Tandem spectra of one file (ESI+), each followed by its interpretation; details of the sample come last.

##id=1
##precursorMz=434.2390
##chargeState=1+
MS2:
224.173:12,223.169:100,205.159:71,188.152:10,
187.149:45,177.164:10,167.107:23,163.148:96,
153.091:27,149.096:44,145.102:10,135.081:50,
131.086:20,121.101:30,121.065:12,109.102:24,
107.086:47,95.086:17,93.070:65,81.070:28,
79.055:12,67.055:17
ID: Main product ions: 223.169 C14H23O2+, 205.159 C14H21O+, 163.148 C12H19+. C20H36NO9+; most likely C20H32O9 as [M+NH4]+. No structure assigned. Elutes at 215 s.

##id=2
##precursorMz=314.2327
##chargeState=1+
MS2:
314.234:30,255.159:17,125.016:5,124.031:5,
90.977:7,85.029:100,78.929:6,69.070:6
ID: Fragment formulas: 255.159 C14H23O4+, 85.029 C4H5O2+, 69.070 C5H9+. Composition C17H32NO4+; not identified further. Likely class: Fatty Acyls. Elutes at 224 s.

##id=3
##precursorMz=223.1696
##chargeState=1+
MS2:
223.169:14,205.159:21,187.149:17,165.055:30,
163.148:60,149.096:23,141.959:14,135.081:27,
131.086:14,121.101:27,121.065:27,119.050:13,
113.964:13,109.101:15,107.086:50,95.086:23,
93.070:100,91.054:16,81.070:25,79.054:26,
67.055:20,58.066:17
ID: Fragment formulas: 163.148 C12H19+, 93.070 C7H9+. Composition C14H23O2+; not identified further. May be an in-source fragment of scan 1. Elutes at 215 s.

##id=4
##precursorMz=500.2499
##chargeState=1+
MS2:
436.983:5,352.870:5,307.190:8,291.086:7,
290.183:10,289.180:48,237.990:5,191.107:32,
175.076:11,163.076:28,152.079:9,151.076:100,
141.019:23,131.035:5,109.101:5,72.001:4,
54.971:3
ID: Fragments: 289.180 C18H25O3+, 191.107 C12H15O2+, 151.076 C9H11O2+. C24H38NO10+; most likely C24H34O10 as [M+NH4]+. No structure assigned. Elutes at 224 s.

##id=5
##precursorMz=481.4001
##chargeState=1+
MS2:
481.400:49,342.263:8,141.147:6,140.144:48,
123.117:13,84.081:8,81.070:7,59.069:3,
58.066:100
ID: [M+H]+, C28H52N2O4, CC1(C)CC(OC(=O)CCCCCCCCC(=O)OC2CC(C)(C)NC(C)(C)C2)CC(C)(C)N1, Bis(2,2,6,6-tetramethyl-4-piperidyl)sebacate [level 2] Regioisomers cannot be ruled out by MS2. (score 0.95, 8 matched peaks). Elutes at 195 s.

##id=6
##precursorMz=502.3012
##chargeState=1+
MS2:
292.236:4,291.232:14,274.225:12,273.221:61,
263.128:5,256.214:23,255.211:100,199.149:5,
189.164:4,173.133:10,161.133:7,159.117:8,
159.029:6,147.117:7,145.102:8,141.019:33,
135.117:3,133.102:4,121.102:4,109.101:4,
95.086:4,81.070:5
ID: Assigned ions: 291.232 C19H31O2+, 273.221 C19H29O+, 255.211 C19H27+, 173.133 C13H17+, 145.102 C11H13+, 141.019 C6H5O4+. C25H44NO9+; most likely C25H40O9 as [M+NH4]+. No structure assigned. Likely class: Steroids and steroid derivatives. Elutes at 201 s.

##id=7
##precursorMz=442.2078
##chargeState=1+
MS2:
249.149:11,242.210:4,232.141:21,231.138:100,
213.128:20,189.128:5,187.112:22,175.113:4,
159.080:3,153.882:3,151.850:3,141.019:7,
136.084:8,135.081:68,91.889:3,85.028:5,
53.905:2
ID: Fragments: 231.138 C15H19O2+, 187.112 C13H15O+, 135.081 C9H11O+. C21H32NO9+; most likely C21H28O9 as [M+NH4]+. No structure assigned. Likely class: Organooxygen compounds. Elutes at 213 s.

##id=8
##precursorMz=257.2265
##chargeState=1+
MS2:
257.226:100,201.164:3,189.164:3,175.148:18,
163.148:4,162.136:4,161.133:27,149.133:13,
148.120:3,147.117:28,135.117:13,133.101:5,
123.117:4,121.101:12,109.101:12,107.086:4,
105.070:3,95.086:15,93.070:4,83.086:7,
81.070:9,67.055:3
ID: Fragment formulas: 175.148 C13H19+, 161.133 C12H17+, 147.117 C11H15+. Composition C19H29+; not identified further. Likely class: Steroids and steroid derivatives. Elutes at 232 s.

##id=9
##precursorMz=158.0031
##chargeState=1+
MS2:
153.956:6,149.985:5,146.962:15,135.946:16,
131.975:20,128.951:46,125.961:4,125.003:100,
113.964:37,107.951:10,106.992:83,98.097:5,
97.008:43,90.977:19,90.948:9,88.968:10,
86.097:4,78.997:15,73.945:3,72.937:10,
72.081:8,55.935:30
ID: Unknown. Elutes at 210 s.

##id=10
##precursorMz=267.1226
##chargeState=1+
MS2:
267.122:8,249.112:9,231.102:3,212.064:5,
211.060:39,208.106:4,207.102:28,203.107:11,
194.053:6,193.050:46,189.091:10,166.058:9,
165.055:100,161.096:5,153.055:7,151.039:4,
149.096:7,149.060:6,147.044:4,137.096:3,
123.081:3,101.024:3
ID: Assigned ions: 193.050 C10H9O4+, 165.055 C9H9O3+. C14H19O5+; most likely C14H18O5 as [M+H]+. No structure assigned. Elutes at 226 s.

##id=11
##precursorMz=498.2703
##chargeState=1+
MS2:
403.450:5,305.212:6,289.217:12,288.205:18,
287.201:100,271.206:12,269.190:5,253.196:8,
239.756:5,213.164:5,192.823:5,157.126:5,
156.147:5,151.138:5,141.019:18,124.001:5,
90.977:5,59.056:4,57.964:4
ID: Main product ions: 287.201 C19H27O2+, 141.019 C6H5O4+. C25H40NO9+; most likely C25H36O9 as [M+NH4]+. No structure assigned. Elutes at 213 s.
Structure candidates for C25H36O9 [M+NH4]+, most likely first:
- 11-Oxo-androsterone glucuronide, CC12CC(=O)C3C(CCC4CC(OC5OC(C(=O)O)C(O)C(O)C5O)CCC43C)C1CCC2=O, p=0.14
- none of these, p=0.86

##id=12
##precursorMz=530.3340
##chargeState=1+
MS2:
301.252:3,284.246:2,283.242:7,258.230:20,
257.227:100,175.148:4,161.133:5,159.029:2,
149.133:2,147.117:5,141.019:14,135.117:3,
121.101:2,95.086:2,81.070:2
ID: Peaks explained: 257.227 C19H29+, 141.019 C6H5O4+. C27H48NO9+; most likely C27H44O9 as [M+NH4]+. No structure assigned. Likely class: Steroids and steroid derivatives. Elutes at 231 s.
Structure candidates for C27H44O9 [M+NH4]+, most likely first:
- Pregnanetriol 3a-O-b-glucuronide, CC(O)C1(O)CCC2C3CCC4CC(OC5OC(C(=O)O)C(O)C(O)C5O)CCC4(C)C3CCC21C, p=0.36
- CC(O)C1CCC2C3CC(OC4OC(C(=O)O)C(O)C(O)C4O)C4CC(O)CCC4(C)C3CCC12C, p=0.07
- CC(O)C1CCC2C3CC(O)C4CC(OC5OC(C(=O)O)C(O)C(O)C5O)CCC4(C)C3CCC12C, p=0.06
- CC12CCC(O)CC1CCC1C2CCC2(C)C(C(CO)OC3OC(C(=O)O)C(O)C(O)C3O)CCC12, p=0.04
- none of these, p=0.47
